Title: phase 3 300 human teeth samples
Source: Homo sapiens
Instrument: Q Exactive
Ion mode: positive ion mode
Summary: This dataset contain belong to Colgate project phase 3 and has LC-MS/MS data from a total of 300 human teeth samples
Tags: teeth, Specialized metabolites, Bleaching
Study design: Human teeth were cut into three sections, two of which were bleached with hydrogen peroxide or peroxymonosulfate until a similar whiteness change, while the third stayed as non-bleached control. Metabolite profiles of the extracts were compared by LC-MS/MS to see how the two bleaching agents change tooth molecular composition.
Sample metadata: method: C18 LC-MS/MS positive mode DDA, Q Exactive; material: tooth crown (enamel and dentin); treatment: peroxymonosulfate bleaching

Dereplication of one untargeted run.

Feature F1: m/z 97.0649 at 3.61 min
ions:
  97.065: 100  # C6H9O+ precursor
  79.055: 14  # C6H7+ (H2O lost)
  69.070: 13  # C5H9+ (CO lost)
  69.045: 3
  69.034: 2  # C4H5O+ (C2H4 lost)
  67.924: 2
  67.055: 4  # C5H7+ (CH2O lost)
  55.018: 2  # C3H3O+ (C3H6 lost)
Annotation: Ion formula C6H9O+; adduct and structure open.

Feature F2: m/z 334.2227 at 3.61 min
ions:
  331.362: 7
  277.142: 8
  216.786: 6
  169.086: 18  # C9H13O3+ (C7H19NO3 lost)
  165.091: 10  # C10H13O2+ (C6H19NO4 lost)
  151.075: 7  # C9H11O2+ (C7H21NO4 lost)
  145.050: 7  # C6H9O4+ (C10H23NO2 lost)
  141.091: 6  # C8H13O2+ (C8H19NO4 lost)
  139.076: 9  # C8H11O2+ (C8H21NO4 lost)
  137.096: 9  # C9H13O+ (C7H19NO5 lost)
  130.158: 7
  127.076: 9  # C7H11O2+
  125.096: 10  # C8H13O+
  125.060: 28  # C7H9O2+
  123.081: 85
  115.076: 63  # C6H11O2+
  113.060: 23  # C6H9O2+
  111.081: 12  # C7H11O+
  111.044: 18  # C6H7O2+
  109.065: 41  # C7H9O+
  101.060: 85  # C5H9O2+
  99.081: 11  # C6H11O+
  99.044: 29  # C5H7O2+
  97.065: 100  # C6H9O+
  95.086: 29  # C7H11+
  95.050: 9  # C6H7O+
  85.065: 12  # C5H9O+
  85.028: 18  # C4H5O2+
  83.049: 9  # C5H7O+
  81.070: 7  # C6H9+
  73.065: 11  # C4H9O+
  67.055: 8  # C5H7+
  60.885: 5
  59.050: 21  # C3H7O+
  57.034: 11  # C3H5O+
  55.055: 13  # C4H7+
Annotation: Ion formula C16H32NO6+; adduct and structure open.

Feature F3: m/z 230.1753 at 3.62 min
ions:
  213.168: 3
  213.149: 5  # C12H21O3+ (NH3 lost)
  212.165: 30  # C12H22NO2+ (H2O lost)
  196.142: 9
  195.139: 100  # C12H19O2+ (H2O + NH3 lost)
  194.156: 3
  184.170: 4  # C11H22NO+ (CH2O2 lost)
  178.131: 5
  177.128: 46  # C12H17O+ (2 H2O + NH3 lost)
  167.143: 4  # C11H19O+ (CH5NO2 lost)
  166.159: 12  # C11H20N+ (CH2O2 + H2O lost)
  159.118: 5  # C12H15+ (H9NO3 lost)
  155.107: 4  # C9H15O2+ (C3H9NO lost)
  155.071: 4
  153.128: 4  # C10H17O+ (C2H7NO2 lost)
  150.136: 3
  149.133: 35  # C11H17+ (CH7NO3 lost)
  139.076: 3
  137.097: 33  # C9H13O+ (C3H11NO2 lost)
  135.117: 5  # C10H15+ (C2H9NO3 lost)
  125.097: 3
  123.081: 5
  121.102: 30  # C9H13+ (C3H11NO3 lost)
  119.086: 8  # C9H11+ (C3H13NO3 lost)
  111.081: 12  # C7H11O+ (C5H13NO2 lost)
  109.101: 7  # C8H13+ (C4H11NO3 lost)
  109.065: 3
  107.086: 6  # C8H11+ (C4H13NO3 lost)
  97.065: 5  # C6H9O+ (C6H15NO2 lost)
  95.086: 4
  93.070: 4  # C7H9+ (C5H15NO3 lost)
  85.065: 5  # C5H9O+ (C7H15NO2 lost)
  83.086: 6  # C6H11+ (C6H13NO3 lost)
  81.070: 4  # C6H9+ (C6H15NO3 lost)
  71.050: 6  # C4H7O+ (C8H17NO2 lost)
  59.050: 3
Annotation: Ion formula C12H24NO3+; adduct and structure open.

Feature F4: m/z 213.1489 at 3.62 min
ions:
  195.139: 35  # C12H19O2+ (H2O lost)
  177.128: 37  # C12H17O+ (2 H2O lost)
  167.143: 10  # C11H19O+ (CH2O2 lost)
  159.117: 14  # C12H15+ (3 H2O lost)
  155.109: 6
  153.128: 8  # C10H17O+ (C2H4O2 lost)
  153.091: 9  # C9H13O2+ (C3H8O lost)
  149.133: 45  # C11H17+ (CH2O2 + H2O lost)
  139.076: 9  # C8H11O2+ (C4H10O lost)
  137.097: 100  # C9H13O+ (C3H8O2 lost)
  135.118: 30  # C10H15+ (C2H6O3 lost)
  135.081: 7  # C9H11O+ (C3H10O2 lost)
  125.133: 6  # C9H17+ (C3H4O3 lost)
  123.081: 13
  121.102: 78  # C9H13+ (C3H8O3 lost)
  119.086: 17  # C9H11+ (C3H10O3 lost)
  115.076: 19  # C6H11O2+ (C6H10O lost)
  111.081: 32  # C7H11O+ (C5H10O2 lost)
  109.101: 34  # C8H13+ (C4H8O3 lost)
  109.065: 18  # C7H9O+ (C5H12O2 lost)
  107.086: 31  # C8H11+ (C4H10O3 lost)
  99.044: 43  # C5H7O2+ (C7H14O lost)
  97.101: 7  # C7H13+ (C5H8O3 lost)
  97.065: 29  # C6H9O+ (C6H12O2 lost)
  95.086: 16  # C7H11+ (C5H10O3 lost)
  95.049: 12  # C6H7O+ (C6H14O2 lost)
  93.070: 21  # C7H9+ (C5H12O3 lost)
  85.065: 6  # C5H9O+ (C7H12O2 lost)
  85.029: 9  # C4H5O2+ (C8H16O lost)
  83.086: 11  # C6H11+ (C6H10O3 lost)
  81.070: 11  # C6H9+ (C6H12O3 lost)
  69.070: 6  # C5H9+ (C7H12O3 lost)
  67.055: 7  # C5H7+ (C7H14O3 lost)
  59.050: 7  # C3H7O+ (C9H14O2 lost)
  57.034: 12  # C3H5O+ (C9H16O2 lost)
  55.055: 9  # C4H7+ (C8H14O3 lost)
Annotation: Likely formula C12H20O3 ([M+H]+, ion C12H21O3+).

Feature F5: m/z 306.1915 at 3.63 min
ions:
  170.859: 8
  165.092: 13  # C10H13O2+ (C4H15NO4 lost)
  137.097: 9  # C9H13O+ (C5H15NO5 lost)
  131.071: 17  # C6H11O3+ (C8H17NO3 lost)
  125.096: 26  # C8H13O+ (C6H15NO5 lost)
  123.081: 35
  121.102: 25  # C9H13+ (C5H15NO6 lost)
  115.076: 19  # C6H11O2+ (C8H17NO4 lost)
  114.063: 11
  113.096: 9  # C7H13O+ (C7H15NO5 lost)
  113.060: 29  # C6H9O2+ (C8H19NO4 lost)
  109.065: 20  # C7H9O+ (C7H19NO5 lost)
  107.086: 12  # C8H11+ (C6H17NO6 lost)
  107.022: 7
  101.066: 7
  101.060: 37  # C5H9O2+
  99.080: 15  # C6H11O+
  99.044: 24  # C5H7O2+
  97.101: 10  # C7H13+
  97.065: 41  # C6H9O+
  95.086: 30  # C7H11+
  93.070: 10  # C7H9+
  87.950: 6
  85.065: 100  # C5H9O+
  85.029: 10  # C4H5O2+
  83.085: 8  # C6H11+
  83.049: 8  # C5H7O+
  81.070: 8  # C6H9+
  73.065: 7  # C4H9O+
  71.049: 9  # C4H7O+
  69.034: 32  # C4H5O+
  67.055: 21  # C5H7+
  59.050: 18  # C3H7O+
  57.034: 14  # C3H5O+
  56.965: 5
  55.055: 27  # C4H7+
Annotation: Ion formula C14H28NO6+; adduct and structure open.

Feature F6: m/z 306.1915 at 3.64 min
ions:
  239.261: 6
  211.037: 5
  191.049: 6
  185.081: 6
  123.081: 15
  121.101: 8  # C9H13+ (C5H15NO6 lost)
  115.076: 7  # C6H11O2+ (C8H17NO4 lost)
  114.063: 6
  113.060: 100  # C6H9O2+ (C8H19NO4 lost)
  111.081: 18  # C7H11O+ (C7H17NO5 lost)
  109.065: 9  # C7H9O+ (C7H19NO5 lost)
  101.060: 15  # C5H9O2+
  99.080: 5  # C6H11O+
  99.044: 14  # C5H7O2+
  97.065: 49  # C6H9O+
  95.086: 8  # C7H11+
  95.049: 8  # C6H7O+
  81.070: 7  # C6H9+
  79.055: 8  # C6H7+
  71.050: 10  # C4H7O+
  69.070: 11  # C5H9+
  67.055: 15  # C5H7+
  59.050: 8  # C3H7O+
  57.034: 7  # C3H5O+
  55.055: 9  # C4H7+
Annotation: Likely formula C14H24O6 ([M+NH4]+, ion C14H28NO6+).

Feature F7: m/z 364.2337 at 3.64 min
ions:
  242.770: 5
  177.092: 6  # C11H13O2+ (C6H21NO5 lost)
  169.086: 9  # C9H13O3+ (C8H21NO4 lost)
  157.086: 22  # C8H13O3+
  133.927: 6
  125.061: 6  # C7H9O2+
  123.081: 26
  115.076: 22  # C6H11O2+
  113.060: 52  # C6H9O2+
  111.081: 16  # C7H11O+
  109.102: 9  # C8H13+
  109.065: 10  # C7H9O+
  101.060: 41  # C5H9O2+
  99.044: 100  # C5H7O2+
  97.065: 70  # C6H9O+
  95.086: 22  # C7H11+
  85.029: 7  # C4H5O2+
  83.049: 9  # C5H7O+
  79.055: 6  # C6H7+
  71.049: 8  # C4H7O+
  69.070: 19  # C5H9+
  67.055: 10  # C5H7+
  59.050: 16  # C3H7O+
  57.034: 15  # C3H5O+
  55.055: 23  # C4H7+
Annotation: Likely formula C17H30O7 ([M+NH4]+, ion C17H34NO7+).

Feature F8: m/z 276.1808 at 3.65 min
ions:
  220.906: 3
  169.087: 8
  165.092: 6  # C10H13O2+ (C3H13NO3 lost)
  155.107: 3
  149.024: 6
  146.829: 3
  145.150: 3
  143.071: 4  # C7H11O3+ (C6H15NO2 lost)
  141.091: 4  # C8H13O2+ (C5H13NO3 lost)
  139.076: 4  # C8H11O2+ (C5H15NO3 lost)
  137.096: 4  # C9H13O+ (C4H13NO4 lost)
  135.045: 4  # C8H7O2+ (C5H19NO3 lost)
  125.060: 32  # C7H9O2+ (C6H17NO3 lost)
  123.081: 14
  119.086: 3
  116.079: 6
  115.076: 100  # C6H11O2+ (C7H15NO3 lost)
  113.060: 6  # C6H9O2+ (C7H17NO3 lost)
  111.045: 7  # C6H7O2+ (C7H19NO3 lost)
  109.065: 8  # C7H9O+ (C6H17NO4 lost)
  107.967: 12
  101.060: 13  # C5H9O2+ (C8H17NO3 lost)
  99.080: 4
  99.044: 7  # C5H7O2+ (C8H19NO3 lost)
  98.068: 5
  97.065: 85  # C6H9O+ (C7H17NO4 lost)
  95.086: 7  # C7H11+ (C6H15NO5 lost)
  81.070: 5  # C6H9+ (C7H17NO5 lost)
  79.055: 3
  75.988: 3
  73.065: 6  # C4H9O+
  69.070: 11  # C5H9+
  59.050: 8  # C3H7O+
  57.034: 11  # C3H5O+
  55.055: 6  # C4H7+
Annotation: Likely formula C13H22O5 ([M+NH4]+, ion C13H26NO5+).

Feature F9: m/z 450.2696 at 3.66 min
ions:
  169.086: 19  # C9H13O3+
  157.086: 12  # C8H13O3+
  141.092: 11  # C8H13O2+
  139.076: 7  # C8H11O2+
  137.096: 15  # C9H13O+
  127.075: 8  # C7H11O2+
  125.060: 8  # C7H9O2+
  124.084: 6
  123.081: 46
  121.101: 8  # C9H13+
  121.066: 6  # C8H9O+
  115.076: 26  # C6H11O2+
  113.060: 46  # C6H9O2+
  111.081: 19  # C7H11O+
  111.045: 11  # C6H7O2+
  109.102: 9  # C8H13+
  109.065: 26  # C7H9O+
  107.086: 9  # C8H11+
  101.060: 43  # C5H9O2+
  99.081: 11  # C6H11O+
  99.044: 54  # C5H7O2+
  97.065: 100  # C6H9O+
  95.086: 29  # C7H11+
  95.049: 11  # C6H7O+
  93.070: 7  # C7H9+
  85.028: 7  # C4H5O2+
  83.049: 6  # C5H7O+
  81.070: 10  # C6H9+
  75.912: 6
  73.065: 8  # C4H9O+
  71.049: 9  # C4H7O+
  69.070: 14  # C5H9+
  67.055: 10  # C5H7+
  59.050: 17  # C3H7O+
  57.034: 13  # C3H5O+
  55.055: 15  # C4H7+
Annotation: Likely formula C21H36O9 ([M+NH4]+, ion C21H40NO9+).

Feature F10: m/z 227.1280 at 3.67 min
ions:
  227.128: 5  # C12H19O4+ precursor
  211.133: 6
  209.117: 5  # C12H17O3+ (H2O lost)
  193.123: 12
  191.107: 16  # C12H15O2+ (2 H2O lost)
  173.095: 5
  169.086: 46  # C9H13O3+ (C3H6O lost)
  167.107: 21  # C10H15O2+ (C2H4O2 lost)
  163.112: 16  # C11H15O+ (CH2O2 + H2O lost)
  151.112: 17  # C10H15O+ (C2H4O3 lost)
  151.076: 7  # C9H11O2+ (C3H8O2 lost)
  149.133: 5  # C11H17+ (CH2O4 lost)
  149.096: 35  # C10H13O+ (C2H6O3 lost)
  147.117: 9  # C11H15+ (CH4O4 lost)
  139.112: 15  # C9H15O+ (C3H4O3 lost)
  135.081: 21  # C9H11O+ (C3H8O3 lost)
  124.084: 6
  123.081: 100
  121.102: 38  # C9H13+ (C3H6O4 lost)
  113.060: 21  # C6H9O2+ (C6H10O2 lost)
  111.081: 6  # C7H11O+ (C5H8O3 lost)
  111.044: 12  # C6H7O2+ (C6H12O2 lost)
  110.068: 6
  109.101: 8  # C8H13+ (C4H6O4 lost)
  109.065: 49  # C7H9O+ (C5H10O3 lost)
  107.086: 11  # C8H11+ (C4H8O4 lost)
  99.080: 9  # C6H11O+ (C6H8O3 lost)
  99.044: 7  # C5H7O2+ (C7H12O2 lost)
  97.065: 14  # C6H9O+ (C6H10O3 lost)
  95.086: 12  # C7H11+ (C5H8O4 lost)
  93.070: 6  # C7H9+ (C5H10O4 lost)
  85.065: 8  # C5H9O+ (C7H10O3 lost)
  85.029: 6  # C4H5O2+ (C8H14O2 lost)
  84.081: 9
  81.070: 5  # C6H9+ (C6H10O4 lost)
  55.055: 5  # C4H7+ (C8H12O4 lost)
Annotation: Ion formula C12H19O4+; adduct and structure open.

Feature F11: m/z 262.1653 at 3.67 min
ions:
  234.198: 9
  227.128: 14  # C12H19O4+ (H2O + NH3 lost)
  205.084: 12
  194.142: 12
  183.070: 6
  181.123: 8  # C11H17O2+ (CH7NO3 lost)
  169.086: 100  # C9H13O3+ (C3H11NO2 lost)
  167.107: 11  # C10H15O2+ (C2H9NO3 lost)
  163.113: 7
  147.961: 6
  127.076: 23  # C7H11O2+ (C5H13NO3 lost)
  125.060: 9  # C7H9O2+ (C5H15NO3 lost)
  123.081: 18
  121.100: 9
  115.075: 9  # C6H11O2+ (C6H13NO3 lost)
  113.060: 14  # C6H9O2+ (C6H15NO3 lost)
  111.044: 8  # C6H7O2+ (C6H17NO3 lost)
  109.065: 29  # C7H9O+ (C5H15NO4 lost)
  105.070: 6  # C8H9+ (C4H15NO5 lost)
  101.060: 49  # C5H9O2+ (C7H15NO3 lost)
  99.081: 31  # C6H11O+ (C6H13NO4 lost)
  81.070: 6  # C6H9+ (C6H15NO5 lost)
  78.871: 5
  73.065: 46  # C4H9O+ (C8H15NO4 lost)
Annotation: Likely formula C12H20O5 ([M+NH4]+, ion C12H24NO5+).

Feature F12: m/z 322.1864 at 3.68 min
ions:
  261.147: 4
  233.118: 4  # C14H17O3+ (H11NO4 lost)
  219.102: 10  # C13H15O3+ (CH13NO4 lost)
  173.096: 3
  160.023: 4
  131.071: 4
  129.043: 3
  125.060: 5  # C7H9O2+ (C7H19NO5 lost)
  123.117: 4
  123.081: 12
  115.076: 7  # C6H11O2+
  113.060: 8  # C6H9O2+
  111.081: 100  # C7H11O+
  109.065: 3
  107.086: 5  # C8H11+
  102.063: 3
  101.060: 11  # C5H9O2+
  99.081: 6  # C6H11O+
  99.044: 19  # C5H7O2+
  97.065: 35  # C6H9O+
  93.070: 7  # C7H9+
  85.065: 8  # C5H9O+
  85.029: 4  # C4H5O2+
  77.882: 3
  75.044: 6  # C3H7O2+
  73.065: 8  # C4H9O+
  71.050: 7  # C4H7O+
  69.070: 4
  69.034: 5  # C4H5O+
  67.055: 6  # C5H7+
  59.050: 8  # C3H7O+
  57.034: 18  # C3H5O+
  55.958: 3
  55.055: 8  # C4H7+
Annotation: Likely formula C14H24O7 ([M+NH4]+, ion C14H28NO7+).

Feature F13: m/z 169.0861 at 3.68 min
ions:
  169.086: 23  # C9H13O3+ precursor
  151.076: 8  # C9H11O2+ (H2O lost)
  146.031: 4
  128.020: 6
  127.076: 16  # C7H11O2+ (C2H2O lost)
  123.081: 43
  111.081: 6  # C7H11O+ (C2H2O2 lost)
  111.044: 30  # C6H7O2+ (C3H6O lost)
  110.068: 4
  109.065: 100  # C7H9O+ (C2H4O2 lost)
  99.080: 4  # C6H11O+ (C3H2O2 lost)
  98.060: 3
  95.086: 3
  93.070: 4
  85.065: 3
  81.070: 33  # C6H9+ (C3H4O3 lost)
  79.091: 3
  79.054: 5  # C6H7+ (C3H6O3 lost)
  71.888: 2
Annotation: Ion formula C9H13O3+; adduct and structure open.

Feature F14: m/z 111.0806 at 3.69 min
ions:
  111.081: 100  # C7H11O+ precursor
  105.003: 6
  100.024: 4
  97.073: 3
  93.070: 30  # C7H9+ (H2O lost)
  91.054: 8
  88.004: 6
  86.993: 5
  83.085: 5  # C6H11+ (CO lost)
  83.050: 4  # C5H7O+ (C2H4 lost)
  81.070: 9  # C6H9+ (CH2O lost)
  79.055: 6  # C6H7+ (CH4O lost)
  69.070: 4  # C5H9+ (C2H2O lost)
  69.045: 5
  66.005: 4
  55.055: 16  # C4H7+ (C3H4O lost)
  55.018: 4  # C3H3O+ (C4H8 lost)
Annotation: Ion formula C7H11O+; adduct and structure open.

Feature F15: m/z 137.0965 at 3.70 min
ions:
  137.097: 100  # C9H13O+ precursor
  122.072: 7  # C8H10O+•
  109.102: 22  # C8H13+ (CO lost)
  109.065: 8  # C7H9O+ (C2H4 lost)
  95.086: 38  # C7H11+ (C2H2O lost)
  95.049: 5  # C6H7O+ (C3H6 lost)
  81.070: 9  # C6H9+ (C3H4O lost)
  79.956: 5
  67.055: 18  # C5H7+ (C4H6O lost)
Annotation: Ion formula C9H13O+; adduct and structure open.
Ranked candidates for C9H12O [M+H]+: 4-Ethyl-2-methylphenol, CCc1ccc(O)c(C)c1, p=0.05; 2-Ethyl-6-methylphenol, CCc1cccc(C)c1O, p=0.04; Cc1ccc(C(C)O)cc1, p=0.04; 2-Ethyl-4-methylphenol, CCc1cc(C)ccc1O, p=0.03; something else, p=0.84

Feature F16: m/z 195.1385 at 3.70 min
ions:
  195.138: 34  # C12H19O2+ precursor
  177.128: 29  # C12H17O+ (H2O lost)
  156.910: 6
  149.133: 26  # C11H17+ (CH2O2 lost)
  149.096: 9  # C10H13O+ (C2H6O lost)
  137.097: 100  # C9H13O+ (C3H6O lost)
  135.117: 14  # C10H15+ (C2H4O2 lost)
  135.045: 10
  121.101: 71  # C9H13+ (C3H6O2 lost)
  119.086: 17  # C9H11+ (C3H8O2 lost)
  115.879: 6
  111.080: 12  # C7H11O+ (C5H8O lost)
  109.101: 8  # C8H13+ (C4H6O2 lost)
  107.086: 15  # C8H11+ (C4H8O2 lost)
  97.046: 6
  93.070: 17  # C7H9+ (C5H10O2 lost)
  83.086: 9  # C6H11+ (C6H8O2 lost)
Annotation: Ion formula C12H19O2+; adduct and structure open.

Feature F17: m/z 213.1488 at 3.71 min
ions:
  201.113: 3
  196.141: 6
  192.977: 3
  181.123: 5  # C11H17O2+ (CH4O lost)
  179.107: 3
  178.131: 10
  169.122: 4
  151.076: 7  # C9H11O2+ (C3H10O lost)
  150.137: 3
  138.100: 9
  137.097: 10  # C9H13O+ (C3H8O2 lost)
  123.081: 100
  122.105: 9
  121.102: 14  # C9H13+ (C3H8O3 lost)
  115.076: 7  # C6H11O2+ (C6H10O lost)
  113.060: 4  # C6H9O2+ (C6H12O lost)
  111.080: 4
  110.104: 3
  109.102: 7  # C8H13+ (C4H8O3 lost)
  101.060: 4  # C5H9O2+ (C7H12O lost)
  99.044: 15  # C5H7O2+ (C7H14O lost)
  97.065: 55  # C6H9O+ (C6H12O2 lost)
  95.086: 14  # C7H11+ (C5H10O3 lost)
  83.086: 5  # C6H11+ (C6H10O3 lost)
  81.070: 5  # C6H9+ (C6H12O3 lost)
  79.054: 4  # C6H7+ (C6H14O3 lost)
  69.070: 10  # C5H9+ (C7H12O3 lost)
  67.055: 5  # C5H7+ (C7H14O3 lost)
  59.050: 3
  57.034: 5  # C3H5O+ (C9H16O2 lost)
  55.055: 10  # C4H7+ (C8H14O3 lost)
Annotation: Ion formula C12H21O3+; adduct and structure open.

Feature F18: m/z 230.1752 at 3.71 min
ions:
  213.149: 5  # C12H21O3+ (NH3 lost)
  196.142: 8
  195.139: 100  # C12H19O2+ (H2O + NH3 lost)
  177.128: 44  # C12H17O+ (2 H2O + NH3 lost)
  167.144: 5  # C11H19O+ (CH5NO2 lost)
  159.117: 5  # C12H15+ (H9NO3 lost)
  155.070: 3
  153.128: 4
  149.133: 21  # C11H17+ (CH7NO3 lost)
  139.076: 3
  137.097: 31  # C9H13O+ (C3H11NO2 lost)
  135.117: 7  # C10H15+ (C2H9NO3 lost)
  121.101: 26  # C9H13+ (C3H11NO3 lost)
  119.086: 7  # C9H11+ (C3H13NO3 lost)
  111.081: 9  # C7H11O+ (C5H13NO2 lost)
  111.045: 3
  109.102: 6  # C8H13+ (C4H11NO3 lost)
  107.086: 4  # C8H11+ (C4H13NO3 lost)
  107.049: 3
Annotation: Likely formula C12H20O3 ([M+NH4]+, ion C12H24NO3+).
